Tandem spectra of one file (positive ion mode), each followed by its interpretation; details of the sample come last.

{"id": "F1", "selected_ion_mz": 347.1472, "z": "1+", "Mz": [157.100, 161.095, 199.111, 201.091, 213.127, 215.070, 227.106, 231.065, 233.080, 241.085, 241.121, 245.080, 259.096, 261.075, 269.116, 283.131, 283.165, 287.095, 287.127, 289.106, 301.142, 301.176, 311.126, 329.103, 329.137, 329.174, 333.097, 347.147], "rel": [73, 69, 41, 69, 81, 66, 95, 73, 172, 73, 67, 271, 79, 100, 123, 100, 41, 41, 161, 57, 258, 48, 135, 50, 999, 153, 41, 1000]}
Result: Composition C19H23O6+; not identified further. tR 6.2 min.
Peak formulas, by exact mass: m/z 157.100 C12H13+; m/z 161.095 C11H13O+; m/z 199.111 C14H15O+; m/z 201.091 C13H13O2+; m/z 213.127 C15H17O+; m/z 215.070 C13H11O3+; m/z 227.106 C15H15O2+; m/z 231.065 C13H11O4+; m/z 233.080 C13H13O4+; m/z 241.085 C15H13O3+; m/z 241.121 C16H17O2+; m/z 245.080 C14H13O4+; m/z 259.096 C15H15O4+; m/z 261.075 C14H13O5+; m/z 269.116 C17H17O3+; m/z 283.131 C18H19O3+; m/z 287.127 C17H19O4+; m/z 289.106 C16H17O5+; m/z 301.142 C18H21O4+; m/z 311.126 C19H19O4+; m/z 329.137 C19H21O5+; m/z 347.147 C19H23O6+ precursor

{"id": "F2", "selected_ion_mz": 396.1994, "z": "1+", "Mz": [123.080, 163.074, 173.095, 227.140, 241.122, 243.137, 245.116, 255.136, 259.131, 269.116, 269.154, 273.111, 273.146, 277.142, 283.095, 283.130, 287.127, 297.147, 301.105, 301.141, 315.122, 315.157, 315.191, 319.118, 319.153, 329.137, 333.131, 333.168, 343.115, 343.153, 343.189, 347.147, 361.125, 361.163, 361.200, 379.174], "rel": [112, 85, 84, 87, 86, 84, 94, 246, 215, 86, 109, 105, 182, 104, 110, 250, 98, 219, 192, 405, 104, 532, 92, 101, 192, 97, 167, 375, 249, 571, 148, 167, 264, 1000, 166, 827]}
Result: Likely formula C20H26O7 ([M+NH4]+, ion C20H30NO7+). tR 6.3 min.
Peak formulas, by exact mass: m/z 123.080 C8H11O+; m/z 173.095 C12H13O+; m/z 243.137 C16H19O2+; m/z 245.116 C15H17O3+; m/z 255.136 C17H19O2+; m/z 259.131 C16H19O3+; m/z 269.116 C17H17O3+; m/z 277.142 C16H21O4+; m/z 283.095 C17H15O4+; m/z 287.127 C17H19O4+; m/z 297.147 C19H21O3+; m/z 301.105 C17H17O5+; m/z 315.122 C18H19O5+; m/z 315.157 C19H23O4+; m/z 319.153 C18H23O5+; m/z 329.137 C19H21O5+; m/z 333.131 C18H21O6+; m/z 333.168 C19H25O5+; m/z 343.153 C20H23O5+; m/z 347.147 C19H23O6+; m/z 361.163 C20H25O6+; m/z 379.174 C20H27O7+

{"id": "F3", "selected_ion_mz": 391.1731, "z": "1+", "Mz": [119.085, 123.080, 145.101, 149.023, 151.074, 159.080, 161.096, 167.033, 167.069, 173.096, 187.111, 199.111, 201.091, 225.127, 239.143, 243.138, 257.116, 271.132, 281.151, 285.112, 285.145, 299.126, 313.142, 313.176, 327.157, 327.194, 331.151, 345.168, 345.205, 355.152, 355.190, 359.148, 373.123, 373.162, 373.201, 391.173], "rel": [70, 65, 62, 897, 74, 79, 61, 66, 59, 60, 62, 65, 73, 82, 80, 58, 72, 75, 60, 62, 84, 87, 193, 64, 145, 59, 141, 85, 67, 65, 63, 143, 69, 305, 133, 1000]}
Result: Likely formula C21H26O7 ([M+H]+, ion C21H27O7+). tR 6.3 min.
Peak formulas, by exact mass: m/z 119.085 C9H11+; m/z 123.080 C8H11O+; m/z 145.101 C11H13+; m/z 149.023 C8H5O3+; m/z 151.074 C9H11O2+; m/z 159.080 C11H11O+; m/z 161.096 C11H13O+; m/z 167.033 C8H7O4+; m/z 167.069 C9H11O3+; m/z 173.096 C12H13O+; m/z 187.111 C13H15O+; m/z 199.111 C14H15O+; m/z 201.091 C13H13O2+; m/z 225.127 C16H17O+; m/z 239.143 C17H19O+; m/z 243.138 C16H19O2+; m/z 257.116 C16H17O3+; m/z 271.132 C17H19O3+; m/z 285.112 C17H17O4+; m/z 299.126 C18H19O4+; m/z 313.142 C19H21O4+; m/z 327.157 C20H23O4+; m/z 331.151 C19H23O5+; m/z 345.168 C20H25O5+; m/z 355.152 C21H23O5+; m/z 359.148 C20H23O6+; m/z 373.162 C21H25O6+; m/z 391.173 C21H27O7+ precursor

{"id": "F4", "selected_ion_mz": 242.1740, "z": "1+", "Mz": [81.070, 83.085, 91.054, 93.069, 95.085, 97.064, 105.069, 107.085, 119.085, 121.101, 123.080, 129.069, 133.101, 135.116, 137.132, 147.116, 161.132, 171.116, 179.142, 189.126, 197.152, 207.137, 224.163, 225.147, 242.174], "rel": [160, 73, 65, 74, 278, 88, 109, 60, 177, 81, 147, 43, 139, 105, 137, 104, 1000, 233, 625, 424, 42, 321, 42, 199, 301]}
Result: Composition C13H24NO3+; not identified further. tR 6.4 min.
Peak formulas, by exact mass: m/z 81.070 C6H9+; m/z 83.085 C6H11+; m/z 91.054 C7H7+; m/z 93.069 C7H9+; m/z 95.085 C7H11+; m/z 97.064 C6H9O+; m/z 105.069 C8H9+; m/z 107.085 C8H11+; m/z 119.085 C9H11+; m/z 121.101 C9H13+; m/z 123.080 C8H11O+; m/z 129.069 C10H9+; m/z 133.101 C10H13+; m/z 135.116 C10H15+; m/z 137.132 C10H17+; m/z 147.116 C11H15+; m/z 161.132 C12H17+; m/z 171.116 C13H15+; m/z 179.142 C12H19O+; m/z 189.126 C13H17O+; m/z 197.152 C12H21O2+; m/z 207.137 C13H19O2+; m/z 224.163 C13H22NO2+; m/z 225.147 C13H21O3+; m/z 242.174 C13H24NO3+ precursor

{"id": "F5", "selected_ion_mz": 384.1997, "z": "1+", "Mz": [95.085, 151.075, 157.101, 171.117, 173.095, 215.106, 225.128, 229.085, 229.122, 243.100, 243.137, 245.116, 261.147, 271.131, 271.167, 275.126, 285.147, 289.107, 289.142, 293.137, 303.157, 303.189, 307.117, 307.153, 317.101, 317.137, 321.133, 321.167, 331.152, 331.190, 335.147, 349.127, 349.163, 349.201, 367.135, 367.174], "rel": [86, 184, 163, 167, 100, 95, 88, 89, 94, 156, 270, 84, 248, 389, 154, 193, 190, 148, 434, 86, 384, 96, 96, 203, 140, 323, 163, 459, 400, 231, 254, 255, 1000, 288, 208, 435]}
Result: Likely formula C19H26O7 ([M+NH4]+, ion C19H30NO7+). tR 6.5 min.
Peak formulas, by exact mass: m/z 95.085 C7H11+; m/z 151.075 C9H11O2+; m/z 157.101 C12H13+; m/z 171.117 C13H15+; m/z 173.095 C12H13O+; m/z 243.137 C16H19O2+; m/z 261.147 C16H21O3+; m/z 271.131 C17H19O3+; m/z 275.126 C16H19O4+; m/z 285.147 C18H21O3+; m/z 289.107 C16H17O5+; m/z 289.142 C17H21O4+; m/z 293.137 C16H21O5+; m/z 303.157 C18H23O4+; m/z 307.117 C16H19O6+; m/z 307.153 C17H23O5+; m/z 317.137 C18H21O5+; m/z 321.133 C17H21O6+; m/z 321.167 C18H25O5+; m/z 331.152 C19H23O5+; m/z 335.147 C18H23O6+; m/z 349.163 C19H25O6+; m/z 367.174 C19H27O7+

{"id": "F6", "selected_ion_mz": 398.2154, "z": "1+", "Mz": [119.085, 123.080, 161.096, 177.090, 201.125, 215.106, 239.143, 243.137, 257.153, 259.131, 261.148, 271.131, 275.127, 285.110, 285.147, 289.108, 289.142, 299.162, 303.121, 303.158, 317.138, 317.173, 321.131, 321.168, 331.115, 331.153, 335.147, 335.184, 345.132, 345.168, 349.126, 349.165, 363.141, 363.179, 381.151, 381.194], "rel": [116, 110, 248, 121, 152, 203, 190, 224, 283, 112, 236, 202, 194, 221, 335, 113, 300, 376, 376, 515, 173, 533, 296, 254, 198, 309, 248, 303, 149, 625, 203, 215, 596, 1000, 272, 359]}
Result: Likely formula C20H28O7 ([M+NH4]+, ion C20H32NO7+). tR 6.6 min.
Peak formulas, by exact mass: m/z 119.085 C9H11+; m/z 123.080 C8H11O+; m/z 161.096 C11H13O+; m/z 177.090 C11H13O2+; m/z 215.106 C14H15O2+; m/z 239.143 C17H19O+; m/z 257.153 C17H21O2+; m/z 261.148 C16H21O3+; m/z 271.131 C17H19O3+; m/z 285.110 C17H17O4+; m/z 285.147 C18H21O3+; m/z 289.142 C17H21O4+; m/z 299.162 C19H23O3+; m/z 303.121 C17H19O5+; m/z 303.158 C18H23O4+; m/z 317.138 C18H21O5+; m/z 317.173 C19H25O4+; m/z 321.131 C17H21O6+; m/z 321.168 C18H25O5+; m/z 331.153 C19H23O5+; m/z 335.147 C18H23O6+; m/z 335.184 C19H27O5+; m/z 345.168 C20H25O5+; m/z 363.179 C20H27O6+

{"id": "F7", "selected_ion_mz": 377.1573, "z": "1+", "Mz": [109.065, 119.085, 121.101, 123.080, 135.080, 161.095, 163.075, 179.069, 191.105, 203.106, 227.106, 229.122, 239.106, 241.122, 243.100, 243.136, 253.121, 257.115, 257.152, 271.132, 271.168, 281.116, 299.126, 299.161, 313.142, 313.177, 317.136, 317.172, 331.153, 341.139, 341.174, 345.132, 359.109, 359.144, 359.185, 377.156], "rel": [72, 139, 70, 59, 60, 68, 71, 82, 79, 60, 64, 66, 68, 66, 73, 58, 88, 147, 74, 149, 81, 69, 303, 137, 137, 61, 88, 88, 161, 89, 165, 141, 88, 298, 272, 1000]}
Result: Composition C20H25O7+; not identified further. tR 6.6 min.
Candidates for C20H24O7 [M+H]+, with the chance of each: Diosbulbin A, COC(=O)C1CC(O)CC2C1C1CC3(OC(c4ccoc4)CC23C)C(=O)O1, p=13%; none of these, p=87%
Peak formulas, by exact mass: m/z 109.065 C7H9O+; m/z 119.085 C9H11+; m/z 121.101 C9H13+; m/z 123.080 C8H11O+; m/z 135.080 C9H11O+; m/z 161.095 C11H13O+; m/z 163.075 C10H11O2+; m/z 179.069 C10H11O3+; m/z 191.105 C12H15O2+; m/z 203.106 C13H15O2+; m/z 227.106 C15H15O2+; m/z 229.122 C15H17O2+; m/z 239.106 C16H15O2+; m/z 241.122 C16H17O2+; m/z 243.100 C15H15O3+; m/z 253.121 C17H17O2+; m/z 257.152 C17H21O2+; m/z 271.132 C17H19O3+; m/z 271.168 C18H23O2+; m/z 281.116 C18H17O3+; m/z 299.126 C18H19O4+; m/z 313.142 C19H21O4+; m/z 317.136 C18H21O5+; m/z 331.153 C19H23O5+; m/z 345.132 C19H21O6+; m/z 377.156 C20H25O7+ precursor

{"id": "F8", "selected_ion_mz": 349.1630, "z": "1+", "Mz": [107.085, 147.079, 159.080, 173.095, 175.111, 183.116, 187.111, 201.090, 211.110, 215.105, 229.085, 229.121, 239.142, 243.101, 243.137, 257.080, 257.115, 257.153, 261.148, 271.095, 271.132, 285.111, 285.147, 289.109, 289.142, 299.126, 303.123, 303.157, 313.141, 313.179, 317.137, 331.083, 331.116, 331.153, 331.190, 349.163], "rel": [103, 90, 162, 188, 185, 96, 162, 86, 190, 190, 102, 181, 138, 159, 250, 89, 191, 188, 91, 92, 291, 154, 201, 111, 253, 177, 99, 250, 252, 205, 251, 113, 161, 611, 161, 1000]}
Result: Composition C19H25O6+; not identified further. Co-elutes with F6, which gives this ion as a fragment: possibly formed in the source. tR 6.6 min.
Peak formulas, by exact mass: m/z 107.085 C8H11+; m/z 147.079 C10H11O+; m/z 159.080 C11H11O+; m/z 173.095 C12H13O+; m/z 175.111 C12H15O+; m/z 183.116 C14H15+; m/z 187.111 C13H15O+; m/z 201.090 C13H13O2+; m/z 211.110 C15H15O+; m/z 215.105 C14H15O2+; m/z 229.085 C14H13O3+; m/z 229.121 C15H17O2+; m/z 239.142 C17H19O+; m/z 243.101 C15H15O3+; m/z 243.137 C16H19O2+; m/z 257.115 C16H17O3+; m/z 257.153 C17H21O2+; m/z 261.148 C16H21O3+; m/z 271.095 C16H15O4+; m/z 271.132 C17H19O3+; m/z 285.111 C17H17O4+; m/z 285.147 C18H21O3+; m/z 289.142 C17H21O4+; m/z 299.126 C18H19O4+; m/z 303.157 C18H23O4+; m/z 313.141 C19H21O4+; m/z 317.137 C18H21O5+; m/z 331.153 C19H23O5+; m/z 349.163 C19H25O6+ precursor

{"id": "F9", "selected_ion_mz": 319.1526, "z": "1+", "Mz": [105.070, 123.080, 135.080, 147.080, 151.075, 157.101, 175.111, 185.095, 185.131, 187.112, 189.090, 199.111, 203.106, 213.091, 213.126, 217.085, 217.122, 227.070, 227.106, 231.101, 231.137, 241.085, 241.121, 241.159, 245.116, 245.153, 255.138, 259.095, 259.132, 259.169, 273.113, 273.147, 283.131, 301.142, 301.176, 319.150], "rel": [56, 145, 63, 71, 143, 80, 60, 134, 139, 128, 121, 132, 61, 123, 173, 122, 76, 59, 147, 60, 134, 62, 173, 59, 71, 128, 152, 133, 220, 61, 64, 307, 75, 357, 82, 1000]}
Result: No confident match or formula. tR 6.7 min.

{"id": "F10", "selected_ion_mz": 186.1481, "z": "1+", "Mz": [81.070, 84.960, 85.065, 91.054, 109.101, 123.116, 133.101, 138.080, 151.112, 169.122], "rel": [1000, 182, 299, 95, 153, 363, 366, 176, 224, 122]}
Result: Composition C10H20NO2+; not identified further. tR 6.7 min.
Peak formulas, by exact mass: m/z 81.070 C6H9+; m/z 85.065 C5H9O+; m/z 91.054 C7H7+; m/z 109.101 C8H13+; m/z 123.116 C9H15+; m/z 133.101 C10H13+; m/z 151.112 C10H15O+; m/z 169.122 C10H17O2+

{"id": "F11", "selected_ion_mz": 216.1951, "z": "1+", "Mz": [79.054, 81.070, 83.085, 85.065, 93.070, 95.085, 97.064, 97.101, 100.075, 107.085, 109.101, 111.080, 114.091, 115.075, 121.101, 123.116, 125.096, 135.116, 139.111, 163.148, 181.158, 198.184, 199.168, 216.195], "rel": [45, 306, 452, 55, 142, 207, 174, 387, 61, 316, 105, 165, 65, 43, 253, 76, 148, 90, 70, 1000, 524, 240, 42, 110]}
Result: Composition C12H26NO2+; not identified further. tR 6.7 min.
Peak formulas, by exact mass: m/z 79.054 C6H7+; m/z 81.070 C6H9+; m/z 83.085 C6H11+; m/z 85.065 C5H9O+; m/z 93.070 C7H9+; m/z 95.085 C7H11+; m/z 97.064 C6H9O+; m/z 97.101 C7H13+; m/z 100.075 C5H10NO+; m/z 107.085 C8H11+; m/z 109.101 C8H13+; m/z 111.080 C7H11O+; m/z 114.091 C6H12NO+; m/z 115.075 C6H11O2+; m/z 121.101 C9H13+; m/z 123.116 C9H15+; m/z 135.116 C10H15+; m/z 139.111 C9H15O+; m/z 163.148 C12H19+; m/z 181.158 C12H21O+; m/z 198.184 C12H24NO+; m/z 199.168 C12H23O2+; m/z 216.195 C12H26NO2+ precursor

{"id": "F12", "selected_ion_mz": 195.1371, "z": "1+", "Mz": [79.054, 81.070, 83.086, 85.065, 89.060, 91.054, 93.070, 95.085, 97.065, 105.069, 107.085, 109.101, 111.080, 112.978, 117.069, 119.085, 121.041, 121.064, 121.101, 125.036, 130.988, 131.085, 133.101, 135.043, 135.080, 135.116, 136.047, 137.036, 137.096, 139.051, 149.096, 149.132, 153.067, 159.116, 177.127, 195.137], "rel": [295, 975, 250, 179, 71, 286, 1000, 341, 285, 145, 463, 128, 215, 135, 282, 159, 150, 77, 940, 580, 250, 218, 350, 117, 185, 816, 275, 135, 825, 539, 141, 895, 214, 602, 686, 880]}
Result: Composition C12H19O2+; not identified further. tR 6.7 min.
Peak formulas, by exact mass: m/z 79.054 C6H7+; m/z 81.070 C6H9+; m/z 83.086 C6H11+; m/z 85.065 C5H9O+; m/z 91.054 C7H7+; m/z 93.070 C7H9+; m/z 95.085 C7H11+; m/z 97.065 C6H9O+; m/z 105.069 C8H9+; m/z 107.085 C8H11+; m/z 109.101 C8H13+; m/z 111.080 C7H11O+; m/z 117.069 C9H9+; m/z 119.085 C9H11+; m/z 121.064 C8H9O+; m/z 121.101 C9H13+; m/z 131.085 C10H11+; m/z 133.101 C10H13+; m/z 135.080 C9H11O+; m/z 135.116 C10H15+; m/z 137.096 C9H13O+; m/z 149.096 C10H13O+; m/z 149.132 C11H17+; m/z 159.116 C12H15+; m/z 177.127 C12H17O+; m/z 195.137 C12H19O2+ precursor

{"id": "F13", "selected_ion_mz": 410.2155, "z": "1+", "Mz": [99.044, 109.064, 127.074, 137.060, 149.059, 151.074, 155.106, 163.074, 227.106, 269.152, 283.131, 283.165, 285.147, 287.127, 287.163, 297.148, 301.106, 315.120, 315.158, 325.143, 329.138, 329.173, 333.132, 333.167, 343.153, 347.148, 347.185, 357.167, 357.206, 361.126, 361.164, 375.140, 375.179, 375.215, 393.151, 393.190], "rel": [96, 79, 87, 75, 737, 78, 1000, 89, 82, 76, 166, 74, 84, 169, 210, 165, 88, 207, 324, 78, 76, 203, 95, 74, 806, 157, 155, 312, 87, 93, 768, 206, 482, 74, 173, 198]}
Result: Likely formula C21H28O7 ([M+NH4]+, ion C21H32NO7+). tR 6.8 min.
Peak formulas, by exact mass: m/z 99.044 C5H7O2+; m/z 109.064 C7H9O+; m/z 127.074 C7H11O2+; m/z 137.060 C8H9O2+; m/z 149.059 C9H9O2+; m/z 151.074 C9H11O2+; m/z 155.106 C9H15O2+; m/z 163.074 C10H11O2+; m/z 269.152 C18H21O2+; m/z 283.131 C18H19O3+; m/z 285.147 C18H21O3+; m/z 287.163 C18H23O3+; m/z 297.148 C19H21O3+; m/z 315.120 C18H19O5+; m/z 315.158 C19H23O4+; m/z 325.143 C20H21O4+; m/z 329.138 C19H21O5+; m/z 329.173 C20H25O4+; m/z 333.132 C18H21O6+; m/z 333.167 C19H25O5+; m/z 343.153 C20H23O5+; m/z 347.148 C19H23O6+; m/z 347.185 C20H27O5+; m/z 357.167 C21H25O5+; m/z 361.164 C20H25O6+; m/z 375.179 C21H27O6+; m/z 393.190 C21H29O7+

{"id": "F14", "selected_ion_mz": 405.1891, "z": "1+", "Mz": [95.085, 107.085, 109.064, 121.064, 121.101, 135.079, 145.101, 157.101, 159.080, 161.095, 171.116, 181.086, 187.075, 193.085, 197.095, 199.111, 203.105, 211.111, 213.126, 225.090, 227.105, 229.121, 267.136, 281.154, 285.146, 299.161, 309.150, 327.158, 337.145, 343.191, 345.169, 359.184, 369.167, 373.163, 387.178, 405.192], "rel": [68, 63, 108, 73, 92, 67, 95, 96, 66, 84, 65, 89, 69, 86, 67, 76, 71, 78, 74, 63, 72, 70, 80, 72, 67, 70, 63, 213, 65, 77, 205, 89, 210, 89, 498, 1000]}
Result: Unknown. tR 6.8 min.

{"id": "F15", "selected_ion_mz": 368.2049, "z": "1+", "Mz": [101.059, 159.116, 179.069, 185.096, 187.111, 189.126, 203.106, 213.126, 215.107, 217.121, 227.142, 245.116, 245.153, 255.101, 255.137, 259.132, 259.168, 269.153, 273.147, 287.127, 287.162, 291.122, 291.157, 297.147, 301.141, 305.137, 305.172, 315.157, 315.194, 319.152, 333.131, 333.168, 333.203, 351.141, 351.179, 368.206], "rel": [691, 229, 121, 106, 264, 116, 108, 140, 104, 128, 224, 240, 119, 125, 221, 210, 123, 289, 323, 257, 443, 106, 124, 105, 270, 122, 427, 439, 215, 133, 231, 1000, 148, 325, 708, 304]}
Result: Likely formula C19H26O6 ([M+NH4]+, ion C19H30NO6+). tR 6.9 min.
Peak formulas, by exact mass: m/z 101.059 C5H9O2+; m/z 159.116 C12H15+; m/z 179.069 C10H11O3+; m/z 187.111 C13H15O+; m/z 189.126 C13H17O+; m/z 203.106 C13H15O2+; m/z 217.121 C14H17O2+; m/z 227.142 C16H19O+; m/z 245.153 C16H21O2+; m/z 255.101 C16H15O3+; m/z 255.137 C17H19O2+; m/z 259.132 C16H19O3+; m/z 259.168 C17H23O2+; m/z 269.153 C18H21O2+; m/z 273.147 C17H21O3+; m/z 287.127 C17H19O4+; m/z 287.162 C18H23O3+; m/z 291.122 C16H19O5+; m/z 291.157 C17H23O4+; m/z 297.147 C19H21O3+; m/z 305.137 C17H21O5+; m/z 315.157 C19H23O4+; m/z 319.152 C18H23O5+; m/z 333.168 C19H25O5+; m/z 351.179 C19H27O6+; m/z 368.206 C19H30NO6+ precursor

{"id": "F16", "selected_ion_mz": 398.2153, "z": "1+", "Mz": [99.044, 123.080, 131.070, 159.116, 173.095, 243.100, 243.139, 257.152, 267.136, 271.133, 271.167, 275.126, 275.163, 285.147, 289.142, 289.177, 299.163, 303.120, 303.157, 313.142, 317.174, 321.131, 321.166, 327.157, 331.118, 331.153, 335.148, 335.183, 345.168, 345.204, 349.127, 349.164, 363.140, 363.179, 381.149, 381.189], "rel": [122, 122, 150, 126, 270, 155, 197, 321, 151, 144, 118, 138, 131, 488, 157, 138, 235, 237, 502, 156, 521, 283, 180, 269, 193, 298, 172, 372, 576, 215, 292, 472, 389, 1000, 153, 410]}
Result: Likely formula C20H28O7 ([M+NH4]+, ion C20H32NO7+). tR 7.0 min.
Peak formulas, by exact mass: m/z 99.044 C5H7O2+; m/z 123.080 C8H11O+; m/z 131.070 C6H11O3+; m/z 159.116 C12H15+; m/z 173.095 C12H13O+; m/z 257.152 C17H21O2+; m/z 271.167 C18H23O2+; m/z 275.163 C17H23O3+; m/z 285.147 C18H21O3+; m/z 289.142 C17H21O4+; m/z 299.163 C19H23O3+; m/z 303.157 C18H23O4+; m/z 313.142 C19H21O4+; m/z 317.174 C19H25O4+; m/z 321.131 C17H21O6+; m/z 327.157 C20H23O4+; m/z 331.153 C19H23O5+; m/z 335.148 C18H23O6+; m/z 335.183 C19H27O5+; m/z 345.168 C20H25O5+; m/z 349.164 C19H25O6+; m/z 363.179 C20H27O6+; m/z 381.189 C20H29O7+

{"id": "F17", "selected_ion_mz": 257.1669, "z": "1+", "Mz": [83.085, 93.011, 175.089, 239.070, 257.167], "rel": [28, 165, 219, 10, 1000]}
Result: Likely formula C13H24N2OS ([M+H]+, ion C13H25N2OS+). tR 7.0 min.
Peak formulas, by exact mass: m/z 83.085 C6H11+; m/z 175.089 C7H15N2OS+; m/z 257.167 C13H25N2OS+ precursor

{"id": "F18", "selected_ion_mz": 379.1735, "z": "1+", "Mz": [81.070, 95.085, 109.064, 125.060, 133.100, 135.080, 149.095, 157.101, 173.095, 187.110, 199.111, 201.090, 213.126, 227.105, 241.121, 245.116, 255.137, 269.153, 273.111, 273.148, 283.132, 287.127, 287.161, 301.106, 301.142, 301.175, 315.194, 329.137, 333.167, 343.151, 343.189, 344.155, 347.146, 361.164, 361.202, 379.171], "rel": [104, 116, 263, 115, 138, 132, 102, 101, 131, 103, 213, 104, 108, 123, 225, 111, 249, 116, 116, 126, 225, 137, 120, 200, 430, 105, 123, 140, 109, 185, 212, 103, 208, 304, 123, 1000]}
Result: No confident match or formula. tR 7.0 min.

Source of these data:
Source given for the study: environmental samples
Mass spectrometer: Q Exactive
Preparation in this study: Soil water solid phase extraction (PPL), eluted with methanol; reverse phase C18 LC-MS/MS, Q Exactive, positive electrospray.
Setting: Amazon rain-forest soil
Method: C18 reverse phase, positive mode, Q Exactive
Material: soil dissolved organic matter
Extract: solid phase extraction (PPL), methanol
Data set: Soil DOM
